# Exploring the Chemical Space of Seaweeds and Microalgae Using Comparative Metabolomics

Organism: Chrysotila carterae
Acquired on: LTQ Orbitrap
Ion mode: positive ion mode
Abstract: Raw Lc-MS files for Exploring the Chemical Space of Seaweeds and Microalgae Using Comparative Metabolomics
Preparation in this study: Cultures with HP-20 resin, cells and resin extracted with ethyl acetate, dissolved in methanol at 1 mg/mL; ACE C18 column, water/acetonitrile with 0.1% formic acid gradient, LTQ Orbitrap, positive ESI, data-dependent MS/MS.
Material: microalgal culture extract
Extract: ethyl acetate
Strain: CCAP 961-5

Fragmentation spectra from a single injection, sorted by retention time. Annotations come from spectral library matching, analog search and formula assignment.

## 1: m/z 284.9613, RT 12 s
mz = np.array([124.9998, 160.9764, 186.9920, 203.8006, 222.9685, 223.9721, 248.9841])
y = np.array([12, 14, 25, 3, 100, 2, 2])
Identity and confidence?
Putatively Tris(2-chloroethyl) phosphate (C6H12Cl3O4P, [M+H]+): C(Cl)COP(=O)(OCCCl)OCCCl

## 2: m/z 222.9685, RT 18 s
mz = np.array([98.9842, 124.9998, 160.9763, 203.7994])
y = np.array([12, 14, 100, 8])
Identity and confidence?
Ion formula C4H10Cl2O4P+; adduct and structure open. May be an in-source fragment. Estimated probability 0.95.

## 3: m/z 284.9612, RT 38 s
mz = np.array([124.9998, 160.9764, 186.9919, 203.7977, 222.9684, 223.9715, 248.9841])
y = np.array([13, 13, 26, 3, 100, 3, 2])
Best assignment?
C6H12Cl3O4P, seen as [M+H]+. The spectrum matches Tris(2-chloroethyl) phosphate, P(=O)(OCCCl)(OCCCl)OCCCl (MSI level 2). Class: Organic phosphoric acids and derivatives.

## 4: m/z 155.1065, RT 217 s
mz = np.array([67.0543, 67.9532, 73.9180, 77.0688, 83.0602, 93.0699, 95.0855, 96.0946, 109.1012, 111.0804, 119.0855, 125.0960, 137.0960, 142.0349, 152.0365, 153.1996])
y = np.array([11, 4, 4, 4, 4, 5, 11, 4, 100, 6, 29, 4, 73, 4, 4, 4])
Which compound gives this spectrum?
Fragment formulas: 137.0960 C9H13O+, 109.1012 C8H13+. Ion formula C9H15O2+; adduct and structure open. Estimated probability 1.00.

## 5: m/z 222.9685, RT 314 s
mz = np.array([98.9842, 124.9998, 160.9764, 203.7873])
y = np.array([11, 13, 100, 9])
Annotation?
Ion formula C4H10Cl2O4P+; adduct and structure open. May be an in-source fragment. Estimated probability 0.95.

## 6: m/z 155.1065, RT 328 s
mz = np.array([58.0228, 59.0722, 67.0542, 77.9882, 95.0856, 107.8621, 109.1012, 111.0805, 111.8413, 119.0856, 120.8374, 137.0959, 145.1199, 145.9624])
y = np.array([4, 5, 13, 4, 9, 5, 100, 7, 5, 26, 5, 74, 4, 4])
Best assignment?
Fragment formulas: 137.0959 C9H13O+, 119.0856 C9H11+, 109.1012 C8H13+. Ion formula C9H15O2+; adduct and structure open. Estimated probability 1.00.

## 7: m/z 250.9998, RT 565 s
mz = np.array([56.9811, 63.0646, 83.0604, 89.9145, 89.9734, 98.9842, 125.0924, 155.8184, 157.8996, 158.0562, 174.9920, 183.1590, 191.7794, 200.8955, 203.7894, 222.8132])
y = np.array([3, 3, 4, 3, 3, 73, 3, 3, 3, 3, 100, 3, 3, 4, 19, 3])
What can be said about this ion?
Ion formula C6H14Cl2O4P+; adduct and structure open. May be an in-source fragment. Estimated probability 0.96.

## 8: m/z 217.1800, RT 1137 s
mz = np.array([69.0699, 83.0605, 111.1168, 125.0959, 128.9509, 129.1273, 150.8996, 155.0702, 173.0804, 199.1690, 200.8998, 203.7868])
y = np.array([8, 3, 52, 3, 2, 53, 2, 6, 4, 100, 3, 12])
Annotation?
Ion C12H25O3+, likely [M+H]+ of C12H24O3; structure open. Estimated probability 0.98.
Ranked candidates for C12H24O3 [M+H]+: CC(C)C(=O)OCC(C)(C)C(O)C(C)C 10%; 3-hydroxy-2,4,4-trimethylpentyl 2-methylpropanoate, CC(C)C(=O)OCC(C)C(O)C(C)(C)C 3%; not listed 87%

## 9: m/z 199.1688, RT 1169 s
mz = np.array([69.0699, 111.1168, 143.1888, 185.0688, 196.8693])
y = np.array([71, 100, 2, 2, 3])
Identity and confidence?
Main product ions: 111.1168 C8H15+, 69.0699 C5H9+. Ion formula C12H23O2+; adduct and structure open. Estimated probability 1.00.
Ranked candidates for C12H24O3 [M+H-H2O]+: CC(C)C(=O)OCC(C)(C)C(O)C(C)C 10%; not listed 90%

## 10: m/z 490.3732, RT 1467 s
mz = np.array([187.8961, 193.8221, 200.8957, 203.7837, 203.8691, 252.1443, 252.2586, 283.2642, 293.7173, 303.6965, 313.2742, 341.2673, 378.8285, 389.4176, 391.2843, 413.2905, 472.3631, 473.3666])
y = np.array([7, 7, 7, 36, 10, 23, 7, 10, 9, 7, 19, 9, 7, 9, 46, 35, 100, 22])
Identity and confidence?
Unassigned.

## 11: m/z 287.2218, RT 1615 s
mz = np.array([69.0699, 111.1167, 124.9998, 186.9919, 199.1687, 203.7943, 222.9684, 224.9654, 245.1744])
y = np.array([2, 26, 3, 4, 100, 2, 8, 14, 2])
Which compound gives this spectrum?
Ion C16H31O4+, likely [M+H]+ of C16H30O4; structure open. Estimated probability 1.00.
Ranked candidates for C16H30O4 [M+H]+: 2,2,4-Trimethyl-1,3-pentadienol diisobutyrate, CC(C)C(=O)OCC(C)(C)C(OC(=O)C(C)C)C(C)C 19%; CCCOC(=O)C(C)(C)CCC(C)(C)C(=O)OCCC (in silico) 4%; dipropyl 2-(2-methylpropyl)-2-propan-2-ylpropanedioate, CCCOC(=O)C(CC(C)C)(C(=O)OCCC)C(C)C 3%; not listed 74%

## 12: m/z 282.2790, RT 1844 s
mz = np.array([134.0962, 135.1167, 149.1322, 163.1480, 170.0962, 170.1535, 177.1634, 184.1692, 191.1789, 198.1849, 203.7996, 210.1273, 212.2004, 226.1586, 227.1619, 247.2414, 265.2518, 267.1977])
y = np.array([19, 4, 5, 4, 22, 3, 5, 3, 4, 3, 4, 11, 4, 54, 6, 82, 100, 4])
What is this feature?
Ion formula C18H36NO+; adduct and structure open. Estimated probability 1.00.
